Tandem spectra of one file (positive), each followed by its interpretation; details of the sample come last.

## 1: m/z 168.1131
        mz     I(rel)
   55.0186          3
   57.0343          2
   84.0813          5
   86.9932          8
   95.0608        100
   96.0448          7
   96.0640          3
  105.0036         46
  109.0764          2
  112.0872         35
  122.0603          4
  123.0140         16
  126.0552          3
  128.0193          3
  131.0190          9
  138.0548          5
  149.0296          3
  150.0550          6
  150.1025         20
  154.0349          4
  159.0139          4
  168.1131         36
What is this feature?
C8H14N3O+; most likely C8H13N3O as [M+H]+. No structure assigned. (p = 0.97). Elutes at 0.4 min.
Peak formulas, by exact mass: m/z 168.1131 C8H14N3O+ precursor | m/z 150.1025 C8H12N3+ | m/z 112.0872 C5H10N3+ | m/z 96.0448 C5H6NO+ | m/z 95.0608 C5H7N2+ | m/z 84.0813 C5H10N+
Chance of each structure for C8H13N3O [M+H]+: N-[2-(1H-imidazol-5-yl)ethyl]propanamide, CCC(=O)NCCc1cnc[nH]1 (in silico), p=0.11 | something else, p=0.89

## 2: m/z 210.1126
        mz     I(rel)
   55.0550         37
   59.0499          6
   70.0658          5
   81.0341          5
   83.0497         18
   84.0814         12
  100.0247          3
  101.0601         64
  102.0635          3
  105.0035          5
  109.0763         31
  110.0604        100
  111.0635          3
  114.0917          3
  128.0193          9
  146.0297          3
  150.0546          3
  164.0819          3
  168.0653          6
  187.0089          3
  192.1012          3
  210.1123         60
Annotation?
The ion is C11H16NO3+. (p = 0.99). Elutes at 0.4 min.
Peak formulas, by exact mass: m/z 210.1123 C11H16NO3+ precursor | m/z 168.0653 C8H10NO3+ | m/z 110.0604 C6H8NO+ | m/z 101.0601 C5H9O2+ | m/z 84.0814 C5H10N+ | m/z 83.0497 C5H7O+ | m/z 81.0341 C5H5O+ | m/z 70.0658 C4H8N+ | m/z 59.0499 C3H7O+ | m/z 55.0550 C4H7+
Chance of each structure for C11H15NO3 [M+H]+: 5-(4-methyl-2-oxo-1-pyridinyl)pentanoic acid, Cc1ccn(CCCCC(=O)O)c(=O)c1, p=0.06 | 5-(3-methyl-2-oxo-1-pyridinyl)pentanoic acid, Cc1cccn(CCCCC(=O)O)c1=O, p=0.04 | something else, p=0.90

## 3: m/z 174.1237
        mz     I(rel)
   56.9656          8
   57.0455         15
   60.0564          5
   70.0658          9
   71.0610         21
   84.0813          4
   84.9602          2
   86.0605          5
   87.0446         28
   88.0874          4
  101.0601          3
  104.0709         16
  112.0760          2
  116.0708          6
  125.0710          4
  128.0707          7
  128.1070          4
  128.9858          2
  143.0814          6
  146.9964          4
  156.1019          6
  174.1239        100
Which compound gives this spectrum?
C7H16N3O2+; most likely C7H15N3O2 as [M+H]+. No structure assigned. Class: Carboxylic acids and derivatives. (p = 0.92). Elutes at 0.4 min.
Peak formulas, by exact mass: m/z 174.1239 C7H16N3O2+ precursor | m/z 143.0814 C6H11N2O2+ | m/z 128.0707 C6H10NO2+ | m/z 125.0710 C6H9N2O+ | m/z 116.0708 C5H10NO2+ | m/z 112.0760 C6H10NO+ | m/z 104.0709 C4H10NO2+ | m/z 101.0601 C5H9O2+ | m/z 88.0874 C3H10N3+ | m/z 87.0446 C4H7O2+ | m/z 86.0605 C4H8NO+ | m/z 84.0813 C5H10N+ | m/z 71.0610 C3H7N2+ | m/z 70.0658 C4H8N+ | m/z 57.0455 C2H5N2+
Chance of each structure for C7H15N3O2 [M+H]+: CN=C(NC)NCCCC(=O)O (in silico), p=0.21 | something else, p=0.79

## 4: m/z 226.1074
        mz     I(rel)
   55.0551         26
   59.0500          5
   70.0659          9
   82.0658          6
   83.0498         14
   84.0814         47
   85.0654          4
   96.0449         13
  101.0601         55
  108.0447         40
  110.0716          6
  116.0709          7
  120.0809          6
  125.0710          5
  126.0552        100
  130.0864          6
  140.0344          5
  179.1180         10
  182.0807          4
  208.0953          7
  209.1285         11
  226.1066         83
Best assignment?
The ion is C11H16NO4+. (p = 0.92). Elutes at 0.4 min.
Peak formulas, by exact mass: m/z 226.1066 C11H16NO4+ precursor | m/z 182.0807 C9H12NO3+ | m/z 140.0344 C6H6NO3+ | m/z 130.0864 C6H12NO2+ | m/z 126.0552 C6H8NO2+ | m/z 120.0809 C8H10N+ | m/z 116.0709 C5H10NO2+ | m/z 108.0447 C6H6NO+ | m/z 101.0601 C5H9O2+ | m/z 96.0449 C5H6NO+ | m/z 85.0654 C5H9O+ | m/z 84.0814 C5H10N+ | m/z 83.0498 C5H7O+ | m/z 82.0658 C5H8N+ | m/z 70.0659 C4H8N+ | m/z 59.0500 C3H7O+ | m/z 55.0551 C4H7+
Chance of each structure for C11H15NO4 [M+H]+: 5-(3-hydroxy-2-methyl-4-oxo-1-pyridinyl)pentanoic acid, Cc1c(O)c(=O)ccn1CCCCC(=O)O, p=0.27 | something else, p=0.73

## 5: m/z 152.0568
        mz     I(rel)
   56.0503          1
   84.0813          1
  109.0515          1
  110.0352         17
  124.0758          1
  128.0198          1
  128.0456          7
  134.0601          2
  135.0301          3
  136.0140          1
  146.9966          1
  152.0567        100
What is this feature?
The ion is C5H6N5O+. Class: Imidazopyrimidines. (p = 1.00). Elutes at 0.4 min.
Peak formulas, by exact mass: m/z 152.0567 C5H6N5O+ precursor | m/z 135.0301 C5H3N4O+ | m/z 110.0352 C4H4N3O+ | m/z 109.0515 C4H5N4+

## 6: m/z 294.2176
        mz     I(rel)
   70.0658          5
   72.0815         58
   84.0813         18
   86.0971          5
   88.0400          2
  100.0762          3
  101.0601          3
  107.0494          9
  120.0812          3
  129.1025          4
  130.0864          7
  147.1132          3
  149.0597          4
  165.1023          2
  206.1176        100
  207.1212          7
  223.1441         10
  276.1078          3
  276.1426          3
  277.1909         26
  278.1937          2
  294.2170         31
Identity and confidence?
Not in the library, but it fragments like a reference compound (NCCCCNCCCNC(=O)C=Cc1ccccc1) offset by +18.0106 = +H2O. That gives C16H28N3O2+. The link is tentative. Elutes at 0.4 min.
Peak formulas, by exact mass: m/z 294.2170 C16H28N3O2+ precursor | m/z 277.1909 C16H25N2O2+ | m/z 223.1441 C12H19N2O2+ | m/z 206.1176 C12H16NO2+ | m/z 149.0597 C9H9O2+ | m/z 72.0815 C4H10N+

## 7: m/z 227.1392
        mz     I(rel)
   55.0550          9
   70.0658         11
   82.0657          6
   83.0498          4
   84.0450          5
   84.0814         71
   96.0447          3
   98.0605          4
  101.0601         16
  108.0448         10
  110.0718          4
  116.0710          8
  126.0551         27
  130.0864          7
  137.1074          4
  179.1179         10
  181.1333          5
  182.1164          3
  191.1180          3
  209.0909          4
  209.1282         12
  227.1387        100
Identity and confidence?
The ion is C11H19N2O3+. (p = 0.98). Elutes at 0.4 min.
Peak formulas, by exact mass: m/z 227.1387 C11H19N2O3+ precursor | m/z 209.1282 C11H17N2O2+ | m/z 191.1180 C11H15N2O+ | m/z 181.1333 C10H17N2O+ | m/z 179.1179 C10H15N2O+ | m/z 137.1074 C8H13N2+ | m/z 130.0864 C6H12NO2+ | m/z 126.0551 C6H8NO2+ | m/z 116.0710 C5H10NO2+ | m/z 108.0448 C6H6NO+ | m/z 101.0601 C5H9O2+ | m/z 98.0605 C5H8NO+ | m/z 96.0447 C5H6NO+ | m/z 84.0814 C5H10N+ | m/z 84.0450 C4H6NO+ | m/z 83.0498 C5H7O+ | m/z 82.0657 C5H8N+ | m/z 70.0658 C4H8N+ | m/z 55.0550 C4H7+

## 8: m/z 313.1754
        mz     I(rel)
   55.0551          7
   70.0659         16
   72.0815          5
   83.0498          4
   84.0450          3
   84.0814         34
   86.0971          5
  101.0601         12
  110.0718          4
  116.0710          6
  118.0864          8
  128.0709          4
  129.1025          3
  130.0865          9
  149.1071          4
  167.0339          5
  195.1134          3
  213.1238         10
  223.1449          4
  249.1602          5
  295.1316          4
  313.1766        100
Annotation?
C15H25N2O5+ fits the precursor and fragments; [M+H]+ of C15H24N2O5. Structure not assigned. Elutes at 0.4 min.
Peak formulas, by exact mass: m/z 313.1766 C15H25N2O5+ precursor | m/z 249.1602 C14H21N2O2+ | m/z 223.1449 C12H19N2O2+ | m/z 213.1238 C10H17N2O3+ | m/z 195.1134 C10H15N2O2+ | m/z 167.0339 C8H7O4+ | m/z 149.1071 C9H13N2+ | m/z 130.0865 C6H12NO2+ | m/z 129.1025 C6H13N2O+ | m/z 128.0709 C6H10NO2+ | m/z 118.0864 C5H12NO2+ | m/z 116.0710 C5H10NO2+ | m/z 101.0601 C5H9O2+ | m/z 86.0971 C5H12N+ | m/z 84.0814 C5H10N+ | m/z 84.0450 C4H6NO+ | m/z 83.0498 C5H7O+ | m/z 72.0815 C4H10N+ | m/z 70.0659 C4H8N+ | m/z 55.0551 C4H7+

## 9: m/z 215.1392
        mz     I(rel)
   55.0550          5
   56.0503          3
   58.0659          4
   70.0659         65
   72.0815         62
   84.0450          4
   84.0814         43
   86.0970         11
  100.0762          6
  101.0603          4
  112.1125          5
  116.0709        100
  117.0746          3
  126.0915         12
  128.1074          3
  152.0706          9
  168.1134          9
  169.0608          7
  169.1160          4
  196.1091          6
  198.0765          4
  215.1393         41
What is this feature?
Level 3: C10H18N2O3 | [M+H]+ | Valylproline or isomer | CC(C)C(N)C(=O)N1CCCC1C(=O)O. Class: Carboxylic acids and derivatives. Elutes at 0.4 min.
Peak formulas, by exact mass: m/z 215.1393 C10H19N2O3+ precursor | m/z 152.0706 C8H10NO2+ | m/z 116.0709 C5H10NO2+ | m/z 86.0970 C5H12N+ | m/z 84.0814 C5H10N+ | m/z 84.0450 C4H6NO+ | m/z 72.0815 C4H10N+ | m/z 70.0659 C4H8N+ | m/z 55.0550 C4H7+

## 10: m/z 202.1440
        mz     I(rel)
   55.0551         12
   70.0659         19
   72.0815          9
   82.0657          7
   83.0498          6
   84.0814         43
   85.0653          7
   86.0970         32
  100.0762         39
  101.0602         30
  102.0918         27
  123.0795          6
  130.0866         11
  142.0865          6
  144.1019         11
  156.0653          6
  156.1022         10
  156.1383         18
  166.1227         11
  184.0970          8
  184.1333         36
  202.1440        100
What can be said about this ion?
C10H20NO3+; most likely C10H19NO3 as [M+H]+. No structure assigned. (p = 0.77). Elutes at 0.4 min.
Peak formulas, by exact mass: m/z 202.1440 C10H20NO3+ precursor | m/z 184.1333 C10H18NO2+ | m/z 166.1227 C10H16NO+ | m/z 156.1383 C9H18NO+ | m/z 156.1022 C8H14NO2+ | m/z 144.1019 C7H14NO2+ | m/z 142.0865 C7H12NO2+ | m/z 130.0866 C6H12NO2+ | m/z 102.0918 C5H12NO+ | m/z 101.0602 C5H9O2+ | m/z 100.0762 C5H10NO+ | m/z 86.0970 C5H12N+ | m/z 85.0653 C5H9O+ | m/z 84.0814 C5H10N+ | m/z 83.0498 C5H7O+ | m/z 82.0657 C5H8N+ | m/z 72.0815 C4H10N+ | m/z 70.0659 C4H8N+ | m/z 55.0551 C4H7+
Chance of each structure for C10H19NO3 [M+H]+: CC(=O)CC(C)NC(C(=O)O)C(C)C, p=0.10 | something else, p=0.90

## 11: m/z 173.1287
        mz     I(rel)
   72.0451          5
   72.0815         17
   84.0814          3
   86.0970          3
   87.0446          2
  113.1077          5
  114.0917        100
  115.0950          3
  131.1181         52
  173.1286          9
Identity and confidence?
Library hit: N-(4-acetamidobutyl)acetamide; C8H16N2O2; [M+H]+; CC(=O)NCCCCNC(C)=O. Elutes at 0.4 min.
Peak formulas, by exact mass: m/z 173.1286 C8H17N2O2+ precursor | m/z 131.1181 C6H15N2O+ | m/z 114.0917 C6H12NO+ | m/z 113.1077 C6H13N2+ | m/z 86.0970 C5H12N+ | m/z 84.0814 C5H10N+ | m/z 72.0815 C4H10N+ | m/z 72.0451 C3H6NO+

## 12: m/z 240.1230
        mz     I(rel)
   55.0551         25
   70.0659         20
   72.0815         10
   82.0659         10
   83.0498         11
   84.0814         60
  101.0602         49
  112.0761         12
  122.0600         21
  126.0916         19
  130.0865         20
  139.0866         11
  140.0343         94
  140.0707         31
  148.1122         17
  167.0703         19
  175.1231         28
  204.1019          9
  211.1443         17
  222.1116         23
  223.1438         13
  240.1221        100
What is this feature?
The ion is C12H18NO4+. (p = 0.98). Elutes at 0.5 min.
Peak formulas, by exact mass: m/z 240.1221 C12H18NO4+ precursor | m/z 204.1019 C12H14NO2+ | m/z 167.0703 C9H11O3+ | m/z 148.1122 C10H14N+ | m/z 140.0707 C7H10NO2+ | m/z 140.0343 C6H6NO3+ | m/z 130.0865 C6H12NO2+ | m/z 126.0916 C7H12NO+ | m/z 122.0600 C7H8NO+ | m/z 112.0761 C6H10NO+ | m/z 101.0602 C5H9O2+ | m/z 84.0814 C5H10N+ | m/z 83.0498 C5H7O+ | m/z 82.0659 C5H8N+ | m/z 72.0815 C4H10N+ | m/z 70.0659 C4H8N+ | m/z 55.0551 C4H7+
Chance of each structure for C12H17NO4 [M+H]+: O=C(O)C1(NCc2ccc(CO)o2)CCCC1, p=0.14 | something else, p=0.86

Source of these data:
Sample origin: Rattus norvegicus
Acquired on: Q Exactive
Sample: method: C18 reverse phase, positive mode, Q Exactive; time: time point 1; material: feces; treatment: prebiotic diet (GOS and polydextrose); strain: Sprague Dawley; extract: methanol-water methanol-water (1:1); latitude and longitude as deposited: 42.06 N, 87.67 W
Data set: ONR Primary - Stool and Plasma
Tags: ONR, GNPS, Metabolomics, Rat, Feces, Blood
